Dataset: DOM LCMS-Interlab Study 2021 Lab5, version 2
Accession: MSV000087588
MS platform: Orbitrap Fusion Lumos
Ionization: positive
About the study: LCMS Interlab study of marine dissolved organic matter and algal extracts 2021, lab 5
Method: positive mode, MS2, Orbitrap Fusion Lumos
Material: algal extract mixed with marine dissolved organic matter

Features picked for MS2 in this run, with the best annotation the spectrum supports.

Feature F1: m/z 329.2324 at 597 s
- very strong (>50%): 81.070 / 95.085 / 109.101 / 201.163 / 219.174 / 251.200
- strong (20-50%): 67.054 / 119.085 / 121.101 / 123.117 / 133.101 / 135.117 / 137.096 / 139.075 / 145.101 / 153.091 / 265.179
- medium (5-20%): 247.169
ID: Likely formula C18H32O5 ([M+H]+, ion C18H33O5+). Confidence 0.90.
Annotated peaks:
- 67.054 = C5H7+
- 81.070 = C6H9+
- 95.085 = C7H11+
- 109.101 = C8H13+
- 119.085 = C9H11+
- 121.101 = C9H13+
- 123.117 = C9H15+
- 133.101 = C10H13+
- 135.117 = C10H15+
- 137.096 = C9H13O+
- 139.075 = C8H11O2+
- 145.101 = C11H13+
- 153.091 = C9H13O2+
- 201.163 = C15H21+
- 219.174 = C15H23O+
- 247.169 = C16H23O2+ loss of C2H10O3
- 251.200 = C16H27O2+ loss of C2H6O3
- 265.179 = C16H25O3+ loss of C2H8O2

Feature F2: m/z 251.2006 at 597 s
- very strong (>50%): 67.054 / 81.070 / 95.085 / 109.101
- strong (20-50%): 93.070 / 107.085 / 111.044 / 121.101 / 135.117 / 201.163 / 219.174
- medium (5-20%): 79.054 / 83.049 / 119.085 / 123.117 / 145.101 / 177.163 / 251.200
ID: Ion formula C16H27O2+; adduct and structure open. Confidence 1.00.
Annotated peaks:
- 67.054 = C5H7+
- 79.054 = C6H7+
- 81.070 = C6H9+
- 83.049 = C5H7O+
- 93.070 = C7H9+
- 95.085 = C7H11+
- 107.085 = C8H11+
- 109.101 = C8H13+
- 111.044 = C6H7O2+
- 119.085 = C9H11+
- 121.101 = C9H13+
- 123.117 = C9H15+
- 135.117 = C10H15+
- 177.163 = C13H21+ loss of C3H6O2
- 201.163 = C15H21+ loss of CH6O2
- 219.174 = C15H23O+ loss of CH4O
- 251.200 = precursor

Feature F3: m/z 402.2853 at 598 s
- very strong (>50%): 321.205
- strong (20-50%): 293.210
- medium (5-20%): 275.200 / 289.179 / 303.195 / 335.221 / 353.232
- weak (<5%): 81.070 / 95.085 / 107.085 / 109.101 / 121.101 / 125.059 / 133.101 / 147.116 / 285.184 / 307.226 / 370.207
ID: Likely formula C21H36O6 ([M+NH4]+, ion C21H40NO6+). Confidence 0.95.
Annotated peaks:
- 95.085 = C7H11+
- 121.101 = C9H13+
- 275.200 = C18H27O2+
- 289.179 = C18H25O3+
- 293.210 = C18H29O3+
- 303.195 = C19H27O3+ loss of C2H13NO3
- 321.205 = C19H29O4+ loss of C2H11NO2
- 335.221 = C20H31O4+ loss of CH9NO2
- 353.232 = C20H33O5+ loss of CH7NO

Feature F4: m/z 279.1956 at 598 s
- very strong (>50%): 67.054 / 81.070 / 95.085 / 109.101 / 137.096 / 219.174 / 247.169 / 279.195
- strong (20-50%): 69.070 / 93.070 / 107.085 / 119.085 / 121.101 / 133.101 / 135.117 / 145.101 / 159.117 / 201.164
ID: Ion formula C17H27O3+; adduct and structure open. Confidence 0.98.
Annotated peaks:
- 67.054 = C5H7+
- 69.070 = C5H9+
- 81.070 = C6H9+
- 93.070 = C7H9+
- 95.085 = C7H11+
- 107.085 = C8H11+
- 109.101 = C8H13+
- 119.085 = C9H11+
- 121.101 = C9H13+
- 133.101 = C10H13+
- 135.117 = C10H15+
- 137.096 = C9H13O+
- 145.101 = C11H13+
- 159.117 = C12H15+
- 201.164 = C15H21+ loss of C2H6O3
- 219.174 = C15H23O+ loss of C2H4O2
- 247.169 = C16H23O2+ loss of CH4O
- 279.195 = precursor

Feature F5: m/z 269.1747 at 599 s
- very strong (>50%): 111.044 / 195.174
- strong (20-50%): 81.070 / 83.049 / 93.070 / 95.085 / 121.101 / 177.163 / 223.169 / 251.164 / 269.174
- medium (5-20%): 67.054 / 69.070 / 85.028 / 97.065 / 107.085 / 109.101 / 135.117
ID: Ion formula C15H25O4+; adduct and structure open. Confidence 0.99.
Annotated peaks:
- 67.054 = C5H7+
- 69.070 = C5H9+
- 81.070 = C6H9+
- 83.049 = C5H7O+
- 85.028 = C4H5O2+
- 93.070 = C7H9+
- 95.085 = C7H11+
- 97.065 = C6H9O+
- 107.085 = C8H11+
- 109.101 = C8H13+
- 111.044 = C6H7O2+
- 121.101 = C9H13+
- 135.117 = C10H15+
- 177.163 = C13H21+ loss of C2H4O4
- 195.174 = C13H23O+ loss of C2H2O3
- 223.169 = C14H23O2+ loss of CH2O2
- 251.164 = C15H23O3+ loss of H2O
- 269.174 = precursor

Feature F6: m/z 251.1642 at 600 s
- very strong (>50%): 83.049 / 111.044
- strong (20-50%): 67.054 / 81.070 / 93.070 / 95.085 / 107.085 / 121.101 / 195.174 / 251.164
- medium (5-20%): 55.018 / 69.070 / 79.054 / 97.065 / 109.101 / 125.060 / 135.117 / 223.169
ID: Ion formula C15H23O3+; adduct and structure open. Confidence 1.00.
Annotated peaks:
- 55.018 = C3H3O+
- 67.054 = C5H7+
- 69.070 = C5H9+
- 79.054 = C6H7+
- 81.070 = C6H9+
- 83.049 = C5H7O+
- 93.070 = C7H9+
- 95.085 = C7H11+
- 97.065 = C6H9O+
- 107.085 = C8H11+
- 109.101 = C8H13+
- 111.044 = C6H7O2+
- 121.101 = C9H13+
- 125.060 = C7H9O2+
- 135.117 = C10H15+
- 195.174 = C13H23O+ loss of C2O2
- 223.169 = C14H23O2+ loss of CO
- 251.164 = precursor

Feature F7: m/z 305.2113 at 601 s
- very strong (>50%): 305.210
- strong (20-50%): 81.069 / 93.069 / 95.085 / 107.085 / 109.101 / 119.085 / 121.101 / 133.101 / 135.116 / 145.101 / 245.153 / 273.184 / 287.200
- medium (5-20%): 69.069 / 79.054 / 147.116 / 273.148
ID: Ion formula C19H29O3+; adduct and structure open. Confidence 1.00.
Annotated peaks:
- 69.069 = C5H9+
- 79.054 = C6H7+
- 81.069 = C6H9+
- 93.069 = C7H9+
- 95.085 = C7H11+
- 107.085 = C8H11+
- 109.101 = C8H13+
- 119.085 = C9H11+
- 121.101 = C9H13+
- 133.101 = C10H13+
- 135.116 = C10H15+
- 145.101 = C11H13+
- 147.116 = C11H15+
- 245.153 = C16H21O2+ loss of C3H8O
- 273.184 = C18H25O2+ loss of CH4O
- 287.200 = C19H27O2+ loss of H2O
- 305.210 = precursor

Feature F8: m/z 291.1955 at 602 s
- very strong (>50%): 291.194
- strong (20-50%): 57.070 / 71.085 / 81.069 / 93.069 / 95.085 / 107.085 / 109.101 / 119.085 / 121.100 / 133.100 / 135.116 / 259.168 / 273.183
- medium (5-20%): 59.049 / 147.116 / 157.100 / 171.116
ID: Ion formula C18H27O3+; adduct and structure open. Confidence 1.00.
Annotated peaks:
- 57.070 = C4H9+
- 59.049 = C3H7O+
- 71.085 = C5H11+
- 81.069 = C6H9+
- 93.069 = C7H9+
- 95.085 = C7H11+
- 107.085 = C8H11+
- 109.101 = C8H13+
- 119.085 = C9H11+
- 121.100 = C9H13+
- 133.100 = C10H13+
- 135.116 = C10H15+
- 147.116 = C11H15+
- 157.100 = C12H13+
- 171.116 = C13H15+
- 291.194 = precursor

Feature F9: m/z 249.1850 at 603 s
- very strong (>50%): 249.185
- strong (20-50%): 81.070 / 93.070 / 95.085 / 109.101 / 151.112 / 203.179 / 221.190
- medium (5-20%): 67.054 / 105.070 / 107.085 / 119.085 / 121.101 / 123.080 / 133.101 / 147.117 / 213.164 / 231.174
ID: Ion formula C16H25O2+; adduct and structure open. Confidence 1.00.
Annotated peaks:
- 67.054 = C5H7+
- 81.070 = C6H9+
- 93.070 = C7H9+
- 95.085 = C7H11+
- 105.070 = C8H9+
- 107.085 = C8H11+
- 109.101 = C8H13+
- 119.085 = C9H11+
- 121.101 = C9H13+
- 123.080 = C8H11O+
- 133.101 = C10H13+
- 147.117 = C11H15+
- 151.112 = C10H15O+ loss of C6H10O
- 203.179 = C15H23+ loss of CH2O2
- 213.164 = C16H21+ loss of 2 H2O
- 221.190 = C15H25O+ loss of CO
- 231.174 = C16H23O+ loss of H2O
- 249.185 = precursor

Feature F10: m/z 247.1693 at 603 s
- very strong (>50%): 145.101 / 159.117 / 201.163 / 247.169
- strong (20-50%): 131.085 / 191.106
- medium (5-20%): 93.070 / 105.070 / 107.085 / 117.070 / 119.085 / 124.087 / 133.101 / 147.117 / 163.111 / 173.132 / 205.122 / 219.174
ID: Ion formula C16H23O2+; adduct and structure open. Confidence 1.00.
Annotated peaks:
- 93.070 = C7H9+
- 105.070 = C8H9+
- 107.085 = C8H11+
- 117.070 = C9H9+
- 119.085 = C9H11+
- 131.085 = C10H11+
- 133.101 = C10H13+
- 145.101 = C11H13+
- 147.117 = C11H15+
- 159.117 = C12H15+ loss of C4H8O2
- 163.111 = C11H15O+ loss of C5H8O
- 173.132 = C13H17+ loss of C3H6O2
- 191.106 = C12H15O2+ loss of C4H8
- 201.163 = C15H21+ loss of CH2O2
- 205.122 = C13H17O2+ loss of C3H6
- 219.174 = C15H23O+ loss of CO
- 247.169 = precursor

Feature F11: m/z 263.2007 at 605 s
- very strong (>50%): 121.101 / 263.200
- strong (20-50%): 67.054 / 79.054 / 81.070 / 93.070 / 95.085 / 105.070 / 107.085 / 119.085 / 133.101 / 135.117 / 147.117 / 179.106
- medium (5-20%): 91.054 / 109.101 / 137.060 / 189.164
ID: Ion formula C17H27O2+; adduct and structure open. Confidence 1.00.
Annotated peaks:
- 67.054 = C5H7+
- 79.054 = C6H7+
- 81.070 = C6H9+
- 91.054 = C7H7+
- 93.070 = C7H9+
- 95.085 = C7H11+
- 105.070 = C8H9+
- 107.085 = C8H11+
- 109.101 = C8H13+
- 119.085 = C9H11+
- 121.101 = C9H13+
- 133.101 = C10H13+
- 135.117 = C10H15+
- 137.060 = C8H9O2+
- 147.117 = C11H15+
- 179.106 = C11H15O2+ loss of C6H12
- 189.164 = C14H21+ loss of C3H6O2
- 263.200 = precursor

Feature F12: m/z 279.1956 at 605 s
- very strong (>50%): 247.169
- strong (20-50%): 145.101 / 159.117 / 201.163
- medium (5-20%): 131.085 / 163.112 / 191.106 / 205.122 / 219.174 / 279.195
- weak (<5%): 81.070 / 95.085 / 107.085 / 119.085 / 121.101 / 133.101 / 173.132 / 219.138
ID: Ion formula C17H27O3+; adduct and structure open. Confidence 1.00.
Annotated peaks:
- 119.085 = C9H11+
- 131.085 = C10H11+
- 145.101 = C11H13+
- 159.117 = C12H15+
- 163.112 = C11H15O+
- 191.106 = C12H15O2+ loss of C5H12O
- 201.163 = C15H21+ loss of C2H6O3
- 205.122 = C13H17O2+ loss of C4H10O
- 219.174 = C15H23O+ loss of C2H4O2
- 247.169 = C16H23O2+ loss of CH4O
- 279.195 = precursor

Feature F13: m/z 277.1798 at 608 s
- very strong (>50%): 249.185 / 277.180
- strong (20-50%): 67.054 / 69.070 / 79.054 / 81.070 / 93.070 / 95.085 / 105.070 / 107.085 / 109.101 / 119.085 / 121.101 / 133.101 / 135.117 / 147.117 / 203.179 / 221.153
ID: Ion formula C17H25O3+; adduct and structure open. Confidence 1.00.
Annotated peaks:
- 67.054 = C5H7+
- 69.070 = C5H9+
- 79.054 = C6H7+
- 81.070 = C6H9+
- 93.070 = C7H9+
- 95.085 = C7H11+
- 105.070 = C8H9+
- 107.085 = C8H11+
- 109.101 = C8H13+
- 119.085 = C9H11+
- 121.101 = C9H13+
- 133.101 = C10H13+
- 135.117 = C10H15+
- 147.117 = C11H15+
- 203.179 = C15H23+ loss of C2H2O3
- 221.153 = C14H21O2+ loss of C3H4O
- 249.185 = C16H25O2+ loss of CO
- 277.180 = precursor

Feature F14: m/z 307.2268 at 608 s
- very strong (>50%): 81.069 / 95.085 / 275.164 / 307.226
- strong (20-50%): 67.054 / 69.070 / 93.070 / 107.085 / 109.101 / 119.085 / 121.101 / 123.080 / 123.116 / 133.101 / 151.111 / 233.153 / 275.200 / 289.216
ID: Ion formula C19H31O3+; adduct and structure open. Confidence 1.00.
Annotated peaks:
- 67.054 = C5H7+
- 69.070 = C5H9+
- 81.069 = C6H9+
- 93.070 = C7H9+
- 95.085 = C7H11+
- 107.085 = C8H11+
- 109.101 = C8H13+
- 119.085 = C9H11+
- 121.101 = C9H13+
- 123.080 = C8H11O+
- 123.116 = C9H15+
- 133.101 = C10H13+
- 151.111 = C10H15O+
- 233.153 = C15H21O2+ loss of C4H10O
- 275.200 = C18H27O2+ loss of CH4O
- 289.216 = C19H29O2+ loss of H2O
- 307.226 = precursor

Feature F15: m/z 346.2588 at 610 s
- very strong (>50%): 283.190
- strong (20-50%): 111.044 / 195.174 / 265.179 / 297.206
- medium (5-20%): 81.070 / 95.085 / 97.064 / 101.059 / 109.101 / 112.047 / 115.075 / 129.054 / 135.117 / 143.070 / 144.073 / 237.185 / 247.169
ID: Likely formula C18H32O5 ([M+NH4]+, ion C18H36NO5+). Confidence 0.98.
Annotated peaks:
- 81.070 = C6H9+
- 95.085 = C7H11+
- 97.064 = C6H9O+
- 101.059 = C5H9O2+
- 109.101 = C8H13+
- 111.044 = C6H7O2+
- 115.075 = C6H11O2+
- 129.054 = C6H9O3+
- 135.117 = C10H15+
- 143.070 = C7H11O3+
- 195.174 = C13H23O+
- 237.185 = C15H25O2+
- 247.169 = C16H23O2+ loss of C2H13NO3
- 265.179 = C16H25O3+ loss of C2H11NO2
- 283.190 = C16H27O4+ loss of C2H9NO
- 297.206 = C17H29O4+ loss of CH7NO

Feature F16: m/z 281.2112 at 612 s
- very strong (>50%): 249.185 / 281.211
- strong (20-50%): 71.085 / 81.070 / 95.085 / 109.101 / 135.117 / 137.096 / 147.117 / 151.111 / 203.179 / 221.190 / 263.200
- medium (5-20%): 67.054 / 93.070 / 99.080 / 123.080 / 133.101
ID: Ion formula C17H29O3+; adduct and structure open. Confidence 1.00.
Annotated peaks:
- 67.054 = C5H7+
- 71.085 = C5H11+
- 81.070 = C6H9+
- 93.070 = C7H9+
- 95.085 = C7H11+
- 99.080 = C6H11O+
- 109.101 = C8H13+
- 123.080 = C8H11O+
- 133.101 = C10H13+
- 135.117 = C10H15+
- 137.096 = C9H13O+
- 147.117 = C11H15+
- 151.111 = C10H15O+
- 203.179 = C15H23+ loss of C2H6O3
- 221.190 = C15H25O+ loss of C2H4O2
- 249.185 = C16H25O2+ loss of CH4O
- 263.200 = C17H27O2+ loss of H2O
- 281.211 = precursor

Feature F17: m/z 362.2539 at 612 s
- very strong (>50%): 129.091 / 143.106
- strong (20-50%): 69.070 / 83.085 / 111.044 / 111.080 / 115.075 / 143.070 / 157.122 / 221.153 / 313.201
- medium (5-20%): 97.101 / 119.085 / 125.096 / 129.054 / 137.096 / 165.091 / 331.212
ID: Likely formula C18H32O6 ([M+NH4]+, ion C18H36NO6+). Likely class: Fatty Acyls. Confidence 0.95.
Annotated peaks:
- 69.070 = C5H9+
- 83.085 = C6H11+
- 97.101 = C7H13+
- 111.044 = C6H7O2+
- 111.080 = C7H11O+
- 115.075 = C6H11O2+
- 119.085 = C9H11+
- 125.096 = C8H13O+
- 129.054 = C6H9O3+
- 129.091 = C7H13O2+
- 137.096 = C9H13O+
- 143.070 = C7H11O3+
- 143.106 = C8H15O2+
- 157.122 = C9H17O2+
- 165.091 = C10H13O2+
- 313.201 = C17H29O5+ loss of CH7NO
- 331.212 = C17H31O6+ loss of CH5N

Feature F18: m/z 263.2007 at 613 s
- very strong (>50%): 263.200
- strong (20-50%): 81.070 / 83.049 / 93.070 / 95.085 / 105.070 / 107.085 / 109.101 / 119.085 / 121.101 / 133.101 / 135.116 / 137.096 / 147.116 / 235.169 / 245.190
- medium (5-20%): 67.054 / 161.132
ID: Ion formula C17H27O2+; adduct and structure open. Confidence 1.00. Possibly an in-source product of F16.
Annotated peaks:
- 67.054 = C5H7+
- 81.070 = C6H9+
- 83.049 = C5H7O+
- 93.070 = C7H9+
- 95.085 = C7H11+
- 105.070 = C8H9+
- 107.085 = C8H11+
- 109.101 = C8H13+
- 119.085 = C9H11+
- 121.101 = C9H13+
- 133.101 = C10H13+
- 135.116 = C10H15+
- 137.096 = C9H13O+
- 147.116 = C11H15+
- 161.132 = C12H17+
- 235.169 = C15H23O2+ loss of C2H4
- 245.190 = C17H25O+ loss of H2O
- 263.200 = precursor

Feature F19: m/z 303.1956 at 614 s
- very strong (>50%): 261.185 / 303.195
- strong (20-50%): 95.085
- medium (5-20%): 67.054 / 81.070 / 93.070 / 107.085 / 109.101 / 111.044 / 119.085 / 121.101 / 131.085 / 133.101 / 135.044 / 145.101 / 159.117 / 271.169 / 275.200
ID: Ion formula C19H27O3+; adduct and structure open. Confidence 1.00.
Annotated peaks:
- 67.054 = C5H7+
- 81.070 = C6H9+
- 93.070 = C7H9+
- 95.085 = C7H11+
- 107.085 = C8H11+
- 109.101 = C8H13+
- 111.044 = C6H7O2+
- 119.085 = C9H11+
- 121.101 = C9H13+
- 131.085 = C10H11+
- 133.101 = C10H13+
- 135.044 = C8H7O2+
- 145.101 = C11H13+
- 159.117 = C12H15+
- 261.185 = C17H25O2+ loss of C2H2O
- 271.169 = C18H23O2+ loss of CH4O
- 275.200 = C18H27O2+ loss of CO
- 303.195 = precursor

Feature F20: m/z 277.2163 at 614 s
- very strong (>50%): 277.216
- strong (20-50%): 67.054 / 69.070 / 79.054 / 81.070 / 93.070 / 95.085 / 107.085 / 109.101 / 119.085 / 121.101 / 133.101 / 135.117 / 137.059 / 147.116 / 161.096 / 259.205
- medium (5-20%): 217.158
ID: Ion formula C18H29O2+; adduct and structure open. Confidence 1.00.
Annotated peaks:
- 67.054 = C5H7+
- 69.070 = C5H9+
- 79.054 = C6H7+
- 81.070 = C6H9+
- 93.070 = C7H9+
- 95.085 = C7H11+
- 107.085 = C8H11+
- 109.101 = C8H13+
- 119.085 = C9H11+
- 121.101 = C9H13+
- 133.101 = C10H13+
- 135.117 = C10H15+
- 137.059 = C8H9O2+
- 147.116 = C11H15+
- 161.096 = C11H13O+
- 217.158 = C15H21O+ loss of C3H8O
- 259.205 = C18H27O+ loss of H2O
- 277.216 = precursor

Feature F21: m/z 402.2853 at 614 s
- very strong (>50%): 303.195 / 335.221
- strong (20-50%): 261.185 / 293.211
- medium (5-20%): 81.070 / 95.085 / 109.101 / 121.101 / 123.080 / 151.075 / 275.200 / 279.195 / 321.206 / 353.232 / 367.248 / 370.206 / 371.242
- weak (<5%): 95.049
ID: Likely formula C21H36O6 ([M+NH4]+, ion C21H40NO6+). Confidence 0.98.
Annotated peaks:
- 81.070 = C6H9+
- 95.049 = C6H7O+
- 95.085 = C7H11+
- 109.101 = C8H13+
- 121.101 = C9H13+
- 123.080 = C8H11O+
- 151.075 = C9H11O2+
- 275.200 = C18H27O2+
- 293.211 = C18H29O3+
- 303.195 = C19H27O3+ loss of C2H13NO3
- 321.206 = C19H29O4+ loss of C2H11NO2
- 335.221 = C20H31O4+ loss of CH9NO2
- 353.232 = C20H33O5+ loss of CH7NO
- 367.248 = C21H35O5+ loss of H2O + NH3
- 371.242 = C20H35O6+ loss of CH5N

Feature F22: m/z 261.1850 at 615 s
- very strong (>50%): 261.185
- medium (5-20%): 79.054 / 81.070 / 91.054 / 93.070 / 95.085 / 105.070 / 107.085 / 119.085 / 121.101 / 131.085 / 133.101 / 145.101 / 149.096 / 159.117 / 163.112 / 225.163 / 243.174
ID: Level 3: related to the [M+H-H2O]+ ion of Walleminone, C=C1CC(O)C(O)C(C)C(=O)CC2C1CC2(C)C, with +C2H2 (+26.0157 Da). Ion formula C17H25O2+. Likely change: C2H2 more (two carbons and a double bond). The scaffold is a hypothesis. Possibly an in-source product of F19.
Annotated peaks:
- 79.054 = C6H7+
- 81.070 = C6H9+
- 91.054 = C7H7+
- 93.070 = C7H9+
- 95.085 = C7H11+
- 105.070 = C8H9+
- 107.085 = C8H11+
- 119.085 = C9H11+
- 121.101 = C9H13+
- 131.085 = C10H11+
- 133.101 = C10H13+
- 145.101 = C11H13+
- 149.096 = C10H13O+
- 159.117 = C12H15+
- 163.112 = C11H15O+ loss of C6H10O
- 225.163 = C17H21+ loss of 2 H2O
- 243.174 = C17H23O+ loss of H2O
- 261.185 = precursor

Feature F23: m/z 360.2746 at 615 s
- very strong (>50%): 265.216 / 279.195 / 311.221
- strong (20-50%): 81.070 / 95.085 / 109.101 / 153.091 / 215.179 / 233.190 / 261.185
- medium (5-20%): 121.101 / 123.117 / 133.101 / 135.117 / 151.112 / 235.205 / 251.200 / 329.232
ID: Ion formula C19H38NO5+; adduct and structure open. Confidence 1.00.
Annotated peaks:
- 81.070 = C6H9+
- 95.085 = C7H11+
- 109.101 = C8H13+
- 121.101 = C9H13+
- 123.117 = C9H15+
- 133.101 = C10H13+
- 135.117 = C10H15+
- 151.112 = C10H15O+
- 153.091 = C9H13O2+
- 215.179 = C16H23+
- 233.190 = C16H25O+
- 235.205 = C16H27O+
- 251.200 = C16H27O2+
- 261.185 = C17H25O2+ loss of C2H13NO3
- 265.216 = C17H29O2+ loss of C2H9NO3
- 279.195 = C17H27O3+ loss of C2H11NO2
- 311.221 = C18H31O4+ loss of CH7NO
- 329.232 = C18H33O5+ loss of CH5N

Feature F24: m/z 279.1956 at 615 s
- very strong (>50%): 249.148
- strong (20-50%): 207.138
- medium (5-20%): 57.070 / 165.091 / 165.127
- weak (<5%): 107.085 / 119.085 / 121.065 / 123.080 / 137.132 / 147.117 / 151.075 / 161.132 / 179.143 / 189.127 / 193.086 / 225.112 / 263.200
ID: Ion formula C17H27O3+; adduct and structure open. Confidence 0.99.
Annotated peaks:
- 57.070 = C4H9+
- 165.091 = C10H13O2+
- 165.127 = C11H17O+
- 207.138 = C13H19O2+ loss of C4H8O
- 249.148 = C15H21O3+ loss of C2H6

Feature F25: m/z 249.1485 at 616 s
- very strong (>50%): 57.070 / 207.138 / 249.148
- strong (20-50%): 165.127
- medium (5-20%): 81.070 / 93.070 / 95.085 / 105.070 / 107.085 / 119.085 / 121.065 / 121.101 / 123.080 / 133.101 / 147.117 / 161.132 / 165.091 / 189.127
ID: Ion formula C15H21O3+; adduct and structure open. Confidence 1.00.
Annotated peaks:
- 57.070 = C4H9+
- 81.070 = C6H9+
- 93.070 = C7H9+
- 95.085 = C7H11+
- 105.070 = C8H9+
- 107.085 = C8H11+
- 119.085 = C9H11+
- 121.065 = C8H9O+
- 121.101 = C9H13+
- 123.080 = C8H11O+
- 133.101 = C10H13+
- 147.117 = C11H15+
- 161.132 = C12H17+ loss of C3H4O3
- 165.091 = C10H13O2+ loss of C5H8O
- 165.127 = C11H17O+ loss of C4H4O2
- 189.127 = C13H17O+ loss of C2H4O2
- 207.138 = C13H19O2+ loss of C2H2O
- 249.148 = precursor

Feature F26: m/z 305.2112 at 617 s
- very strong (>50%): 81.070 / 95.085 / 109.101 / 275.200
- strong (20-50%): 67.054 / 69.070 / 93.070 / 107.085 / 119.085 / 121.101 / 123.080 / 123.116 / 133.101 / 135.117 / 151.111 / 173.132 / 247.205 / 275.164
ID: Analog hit: FA 18:2;O3 | [M+H-2H2O]+ | delta +12.0000 | +C. Ion formula C19H29O3+. Treat the relationship as a lead only.
Annotated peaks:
- 67.054 = C5H7+
- 69.070 = C5H9+
- 81.070 = C6H9+
- 93.070 = C7H9+
- 95.085 = C7H11+
- 107.085 = C8H11+
- 109.101 = C8H13+
- 119.085 = C9H11+
- 121.101 = C9H13+
- 123.080 = C8H11O+
- 123.116 = C9H15+
- 133.101 = C10H13+
- 135.117 = C10H15+
- 151.111 = C10H15O+
- 173.132 = C13H17+
- 247.205 = C17H27O+ loss of C2H2O2
- 275.200 = C18H27O2+ loss of CH2O

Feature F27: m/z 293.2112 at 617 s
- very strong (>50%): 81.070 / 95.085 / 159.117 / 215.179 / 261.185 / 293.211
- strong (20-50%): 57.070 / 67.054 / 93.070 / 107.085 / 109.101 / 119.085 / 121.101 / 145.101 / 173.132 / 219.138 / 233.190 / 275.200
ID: Ion formula C18H29O3+; adduct and structure open. Confidence 0.97.
Annotated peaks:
- 57.070 = C4H9+
- 67.054 = C5H7+
- 81.070 = C6H9+
- 93.070 = C7H9+
- 95.085 = C7H11+
- 107.085 = C8H11+
- 109.101 = C8H13+
- 119.085 = C9H11+
- 121.101 = C9H13+
- 145.101 = C11H13+
- 159.117 = C12H15+
- 173.132 = C13H17+
- 215.179 = C16H23+ loss of C2H6O3
- 219.138 = C14H19O2+ loss of C4H10O
- 233.190 = C16H25O+ loss of C2H4O2
- 261.185 = C17H25O2+ loss of CH4O
- 275.200 = C18H27O2+ loss of H2O
- 293.211 = precursor

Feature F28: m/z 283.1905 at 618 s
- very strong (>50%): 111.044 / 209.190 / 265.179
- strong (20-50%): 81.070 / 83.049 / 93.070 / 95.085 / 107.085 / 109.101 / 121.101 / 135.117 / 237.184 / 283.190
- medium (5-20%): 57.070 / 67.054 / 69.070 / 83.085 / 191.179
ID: Ion formula C16H27O4+; adduct and structure open. Confidence 1.00.
Annotated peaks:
- 57.070 = C4H9+
- 67.054 = C5H7+
- 69.070 = C5H9+
- 81.070 = C6H9+
- 83.049 = C5H7O+
- 83.085 = C6H11+
- 93.070 = C7H9+
- 95.085 = C7H11+
- 107.085 = C8H11+
- 109.101 = C8H13+
- 111.044 = C6H7O2+
- 121.101 = C9H13+
- 135.117 = C10H15+
- 191.179 = C14H23+ loss of C2H4O4
- 209.190 = C14H25O+ loss of C2H2O3
- 237.184 = C15H25O2+ loss of CH2O2
- 265.179 = C16H25O3+ loss of H2O
- 283.190 = precursor

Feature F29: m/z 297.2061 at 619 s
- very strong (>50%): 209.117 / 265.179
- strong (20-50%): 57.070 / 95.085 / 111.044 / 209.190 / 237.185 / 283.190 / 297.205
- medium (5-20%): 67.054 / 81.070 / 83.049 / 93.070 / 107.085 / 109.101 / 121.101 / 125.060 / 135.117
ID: Ion formula C17H29O4+; adduct and structure open. Confidence 0.97.
Annotated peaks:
- 57.070 = C4H9+
- 67.054 = C5H7+
- 81.070 = C6H9+
- 83.049 = C5H7O+
- 93.070 = C7H9+
- 95.085 = C7H11+
- 107.085 = C8H11+
- 109.101 = C8H13+
- 111.044 = C6H7O2+
- 121.101 = C9H13+
- 125.060 = C7H9O2+
- 135.117 = C10H15+
- 209.117 = C12H17O3+ loss of C5H12O
- 209.190 = C14H25O+ loss of C3H4O3
- 237.185 = C15H25O2+ loss of C2H4O2
- 265.179 = C16H25O3+ loss of CH4O
- 283.190 = C16H27O4+ loss of CH2
- 297.205 = precursor
